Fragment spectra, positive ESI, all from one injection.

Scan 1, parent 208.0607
# Tall
162.055 [C9H8NO2+ (loss of CH2O2)]
# Medium
190.050 [C10H8NO3+ (loss of H2O)]	208.058 [precursor]	163.057
# Short
134.056	148.038	191.051
Result: Likely formula C10H9NO4 ([M+H]+, ion C10H10NO4+). Estimated probability 0.98. Retention 1.5 min.
Candidates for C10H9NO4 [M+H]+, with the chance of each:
2-(6-hydroxy-2-oxo-1,3-dihydroindol-3-yl)acetic acid, O=C(O)CC1C(=O)Nc2cc(O)ccc21: 0.08
2-(7-hydroxy-2-oxo-1,3-dihydroindol-3-yl)acetic acid, O=C(O)CC1C(=O)Nc2c(O)cccc21: 0.07
2-(5-hydroxy-2-oxo-1,3-dihydroindol-3-yl)acetic acid, O=C(O)CC1C(=O)Nc2ccc(O)cc21 (in silico): 0.05
other: 0.80

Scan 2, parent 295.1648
# Tall
136.075 [C8H10NO+]
# Medium
295.161	249.159 [C14H21N2O2+ (loss of CH2O2)]	137.070 [C7H9N2O+]	277.219	280.155
# Short
246.039	138.086	102.050	133.104	165.057	179.150	213.046	220.086	278.100	257.255	119.052	84.077	95.050 [C6H7O+]	115.963	130.085	205.200	132.101 [C6H14NO2+]	83.086
Result: Likely formula C15H22N2O4 ([M+H]+, ion C15H23N2O4+). Likely class: Carboxylic acids and derivatives. Estimated probability 0.91. Retention 2.0 min.
Candidates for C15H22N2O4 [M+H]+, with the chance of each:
H-Tyr-Leu-OH, CC(C)CC(NC(=O)C(N)Cc1ccc(O)cc1)C(=O)O: 0.13
other: 0.87

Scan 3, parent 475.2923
# Tall
229.156 [C14H19N3+•]
# Medium
120.081 [C8H10N+]	247.145 [C14H19N2O2+]
# Short
230.159	219.152	230.192	250.126	376.218	148.072	155.079	229.109 [C12H13N4O+]	301.175	235.132	110.071	181.104	238.068	251.132	299.210	315.128	444.820	134.094	179.104	203.124	247.111	164.112	207.020	289.094	84.088	265.129	270.074	473.147	458.281
Result: Likely formula C25H38N4O5 ([M+H]+, ion C25H39N4O5+). Estimated probability 0.93. Retention 2.7 min.
Candidates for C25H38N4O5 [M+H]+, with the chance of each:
CCC(C)C(NC(=O)C1CCCN1C(=O)C(Cc1ccccc1)NC(=O)C(N)C(C)C)C(=O)O (in silico): 0.12
CC(C)CC(NC(=O)C1CCCN1C(=O)C(Cc1ccccc1)NC(=O)C(N)C(C)C)C(=O)O (in silico): 0.05
other: 0.83

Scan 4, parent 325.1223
# Tall
325.123 [precursor]	174.059 [C7H12NO2S+]
# Medium
193.098 [C10H13N2O2+]	279.117 [C14H19N2O2S+ (loss of CH2O2)]	128.052 [C6H10NS+]
# Short
280.118	175.063	308.096 [C15H18NO4S+ (loss of NH3)]	194.096 [C14H12N+]	100.040 [C4H6NO2+]	208.042 [C10H10NO2S+]	262.090 [C14H16NO2S+ (loss of CH5NO2)]	104.054	107.049	87.026	176.054
Result: Composition C15H21N2O4S+; not identified further. Likely class: Carboxylic acids and derivatives. Estimated probability 1.00. Retention 2.8 min.

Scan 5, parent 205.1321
# Tall
205.131 [precursor]	178.120 [C9H17NNaO+ (loss of HCN)]
# Short
86.060 [C4H8NO+]	191.060	183.019	179.129	196.114	196.134	124.087
Result: Composition C10H18N2NaO+; not identified further. Estimated probability 0.94. Retention 2.8 min.

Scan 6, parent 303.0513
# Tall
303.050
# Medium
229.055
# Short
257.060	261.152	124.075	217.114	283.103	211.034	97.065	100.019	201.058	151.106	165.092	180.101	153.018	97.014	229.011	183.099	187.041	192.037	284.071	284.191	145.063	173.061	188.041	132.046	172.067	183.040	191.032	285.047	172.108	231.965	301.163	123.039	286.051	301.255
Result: Unknown. Retention 2.9 min.

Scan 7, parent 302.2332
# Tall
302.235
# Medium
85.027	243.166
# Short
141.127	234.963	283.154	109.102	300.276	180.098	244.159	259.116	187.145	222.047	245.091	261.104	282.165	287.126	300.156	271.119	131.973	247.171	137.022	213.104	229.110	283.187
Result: Unknown. Retention 3.0 min.

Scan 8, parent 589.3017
# Tall
589.304 [precursor]	346.192 [C22H24N3O+]	464.215 [C26H30N3O5+]	333.184 [C23H25O2+]	465.229 [C28H33O6+]
# Medium
348.206 [C22H26N3O+]	347.194	587.288	318.159 [C20H20N3O+]	406.209 [C21H30N2O6+•]	334.189	332.179 [C23H24O2+•]	466.234	392.200 [C28H26NO+]	211.126
# Short
405.210 [C20H29N4O5+]	421.237	301.119 [C16H17N2O4+]	390.180 [C23H24N3O3+]	224.129 [C12H18NO3+]	300.145 [C14H22NO6+]	303.132 [C16H19N2O4+]	197.104	316.141	320.169	388.207	305.179	404.200	212.125 [C6H18N3O5+]	374.195 [C21H28NO5+]	447.211	344.179 [C15H26N3O6+]	301.156 [C17H21N2O3+]	120.078	345.177 [C14H25N4O6+]	431.251 [C24H35N2O5+]
Result: Likely formula C33H40N4O6 ([M+H]+, ion C33H41N4O6+). Likely class: Tetrapyrroles and derivatives. Estimated probability 0.92. Retention 3.1 min.
Candidates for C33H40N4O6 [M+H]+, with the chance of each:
CC=C1C(=Cc2[nH]c(C=C3N=C(CC4NC(=O)C(CC)=C4C)C(C)=C3CCC(=O)O)c(CCC(=O)O)c2C)NC(=O)C1C (in silico): 0.11
other: 0.89

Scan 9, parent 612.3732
# Tall
414.301 [C26H40NO3+]
# Medium
432.309 [C26H42NO4+]	339.270 [C24H35O+]	415.308 [C26H41NO3+•]	201.166	158.082 [C7H12NO3+]	215.181
# Short
147.114	433.313	135.113	145.098	175.148 [C13H19+]	189.163 [C14H21+]	416.299 [C22H42NO6+]	321.256 [C24H33+]	609.293	227.182	213.163 [C16H21+]	340.273	128.065	157.101 [C12H13+]	203.177	76.034	117.068	187.150	231.176	93.070 [C7H9+]	297.269	311.275	107.083	131.086	133.104	166.088	105.069	185.132	450.325
Result: Likely formula C32H53NO10 ([M+H]+, ion C32H54NO10+). Likely class: Steroids and steroid derivatives. Estimated probability 0.91. Retention 3.1 min.
Candidates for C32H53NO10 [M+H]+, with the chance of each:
CC(CCC(=O)NCC(=O)O)C1CCC2C3C(O)CC4CC(OC5OC(CO)C(O)C(O)C5O)CCC4(C)C3CCC12C (in silico): 0.09
CC(CCC(=O)NCC(=O)O)C1CCC2C3CCC4CC(OC5OC(CO)C(O)C(O)C5O)CCC4(C)C3CC(O)C12C: 0.06
CC(CCC(=O)NCC(=O)O)C1CCC2C3C(OC4OC(CO)C(O)C(O)C4O)CC4CC(O)CCC4(C)C3CCC12C (in silico): 0.03
other: 0.82

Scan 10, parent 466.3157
# Tall
412.285 [C26H38NO3+ (loss of 3 H2O)]
# Medium
337.253 [C24H33O+]	430.299	159.117 [C12H15+]	319.242 [C24H31+]	413.287	145.102 [C11H13+]	227.181	187.149 [C14H19+]	431.299	209.134 [C16H17+]
# Short
203.143	119.083	338.256	199.149	185.126	157.099	227.141 [C16H19O+]	105.070 [C8H9+]	171.119	107.084 [C8H11+]	91.054	183.108	187.118	212.130	158.081 [C7H12NO3+]	160.121	208.124	213.163 [C16H21+]	76.035	210.135	143.081	155.086 [C12H11+]	169.100	144.091	147.113
Result: [M+H]+ of C26H43NO6. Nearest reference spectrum glycocholic acid, CC(CCC(=O)NCC(=O)O)C1CCC2C3C(O)CC4CC(O)CCC4(C)C3CC(O)C12C; the fit is partial, so an isomer is as likely. Class: Lipids and lipid-like molecules > Steroids and steroid derivatives. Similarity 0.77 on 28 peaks. Retention 3.2 min.

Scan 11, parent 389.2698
# Tall
353.249 [C24H33O2+ (loss of 2 H2O)]
# Medium
371.257 [C24H35O3+ (loss of H2O)]	389.270 [precursor]	335.237 [C24H31O+ (loss of 3 H2O)]	354.250	245.154 [C16H21O2+]	271.171 [C18H23O2+]
# Short
372.260	336.242	317.230	193.123 [C12H17O2+]	157.100	199.150	169.100 [C13H13+]	175.111 [C12H15O+]	195.142	307.245	225.164 [C17H21+]	227.144	159.118	155.085	311.203	355.254	275.182
Result: Composition C24H37O4+; not identified further. Likely class: Steroids and steroid derivatives. Estimated probability 1.00. Retention 3.2 min.

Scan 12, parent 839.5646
# Tall
431.278
# Medium
432.281	355.265 [C24H35O2+]	356.269
# Short
839.565 [precursor]	449.286	373.274 [C24H37O3+]	465.254	374.278	433.284	447.242	429.231	427.325
Result: Composition C48H80NaO10+; not identified further. Likely class: Steroids and steroid derivatives. Estimated probability 1.00. Retention 3.5 min.

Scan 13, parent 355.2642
# Tall
355.265 [precursor]
# Medium
119.086 [C9H11+]	147.119
# Short
145.101 [C11H13+]	143.082	247.169 [C16H23O2+]	211.151	185.129	107.085 [C8H11+]	212.156 [C16H20+•]	199.147 [C15H19+]	106.071	133.103	213.157	245.154 [C16H21O2+]	209.136	319.243 [C24H31+ (loss of 2 H2O)]	337.262	159.117 [C12H15+]	259.169 [C17H23O2+ (loss of C7H12)]	160.121	93.070 [C7H9+]	95.085 [C7H11+]	261.187	97.066	131.085 [C10H11+]	181.104	215.181	201.164 [C15H21+]	123.081 [C8H11O+]	173.129	209.156	241.195 [C18H25+]	81.070 [C6H9+]	109.099	195.137 [C12H19O2+]
Result: Composition C24H35O2+; not identified further. May be an in-source fragment. Estimated probability 0.99. Retention 3.5 min.

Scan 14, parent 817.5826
# Tall
355.263 [C24H35O2+]	373.277
# Medium
356.269	374.281
# Short
247.175	213.164 [C16H21+]	357.274	391.289	239.177	119.101	173.131 [C13H17+]	183.117 [C14H15+]	245.154 [C16H21O2+]	201.163 [C15H21+]	135.114	337.257 [C17H37O6+]	538.202	271.175	233.079	207.144	215.141	281.199	375.264	255.207	259.171	143.081	200.158	225.166	91.055	402.215	773.445	107.081	257.066	264.175	288.207	296.159
Result: Composition C48H81O10+; not identified further. Likely class: Steroids and steroid derivatives. Estimated probability 1.00. Retention 3.5 min.
Candidates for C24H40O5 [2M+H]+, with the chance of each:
cholic acid, CC(CCC(=O)O)C1CCC2C3C(O)CC4CC(O)CCC4(C)C3CC(O)C12C: 0.30
other: 0.70

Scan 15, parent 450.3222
# Tall
414.302 [C26H40NO3+ (loss of 2 H2O)]
# Medium
415.306	432.311 [C26H42NO4+ (loss of H2O)]
# Short
339.270 [C24H35O+]	416.308	201.165	321.259 [C24H33+]	159.118
Result: Putatively Glycoursodeoxycholic acid (C26H43NO5, [M+H]+): C(=O)(O)CNC(=O)CCC(C)C1CCC2C3C(O)CC4CC(O)CCC4(C)C3CCC12C The isomer glycodeoxycholic acid (CC(CCC(=O)NCC(=O)O)C1CCC2C3CCC4CC(O)CCC4(C)C3CC(O)C12C) fits about as well. Class: Steroids and steroid derivatives. Retention 3.6 min.

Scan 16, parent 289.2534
# Tall
289.253 [precursor]	271.241 [C20H31+ (loss of H2O)]
# Medium
121.101 [C9H13+]	81.071 [C6H9+]	231.212	95.084 [C7H11+]	272.244	123.117 [C9H15+]	177.164 [C13H21+]	163.145	93.069 [C7H9+]	175.145
# Short
243.211 [C18H27+ (loss of C2H6O)]	149.136	193.160 [C13H21O+ (loss of C7H12)]	216.185	161.135	147.123	190.168	202.168	203.175	173.136	215.171	207.183	229.188	109.102	217.196 [C16H25+ (loss of C4H8O)]	261.257 [C19H33+ (loss of CO)]	150.139	157.111	159.024	83.047	176.150	83.942	136.120	107.087 [C8H11+]
Result: Composition C20H33O+; not identified further. Estimated probability 1.00. Retention 4.9 min.
Candidates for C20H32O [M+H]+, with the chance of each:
C=C1CCC2C3CCC4CC(O)CCC4(C)C3CCC12C: 0.09
C=C1CCC2CC3C(CCC4CC(O)CCC43C)CC12C: 0.03
other: 0.88

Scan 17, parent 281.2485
# Tall
245.226 [C18H29+ (loss of 2 H2O)]	263.237 [C18H31O+ (loss of H2O)]	97.102
# Medium
246.229	83.085 [C6H11+]	264.242	207.175 [C14H23O+ (loss of C4H10O)]	123.112	121.100 [C9H13+]	189.164	135.113	163.145	179.144	109.102 [C8H13+]	199.167	133.101 [C10H13+]	161.134	203.188	95.086 [C7H11+]	281.248 [precursor]	279.118	179.181	147.118	221.228	111.116 [C8H15+]	119.085 [C9H11+]	193.165	193.187	167.179 [C12H23+]	151.147 [C11H19+]	187.154
# Short
110.104	211.183	185.152 [C11H21O2+ (loss of C7H12)]	145.104	153.130
Result: Composition C18H33O2+; not identified further. Estimated probability 1.00. Retention 5.0 min.

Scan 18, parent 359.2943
# Tall
359.295 [precursor]
# Medium
341.284 [C24H37O+ (loss of H2O)]	195.138 [C12H19O2+]	209.152 [C13H21O2+]
# Short
95.086 [C7H11+]	135.114	177.167	249.187	149.128	323.273 [C24H35+ (loss of 2 H2O)]	189.162	163.147 [C12H19+]	81.068	151.149 [C11H19+]	121.101 [C9H13+]	109.100 [C8H13+]	231.175 [C16H23O+]	221.153 [C14H21O2+]	219.206	303.236	245.229	324.275	223.169 [C14H23O2+]	264.202	95.069	123.114	263.199 [C17H27O2+ (loss of C7H12)]	277.218	137.132 [C10H17+]	169.123	107.080	342.287	79.055 [C6H7+]	275.203	201.163 [C15H21+]	205.159 [C14H21O+]
Result: Composition C24H39O2+; not identified further. Likely class: Steroids and steroid derivatives. Estimated probability 1.00. Retention 5.2 min.
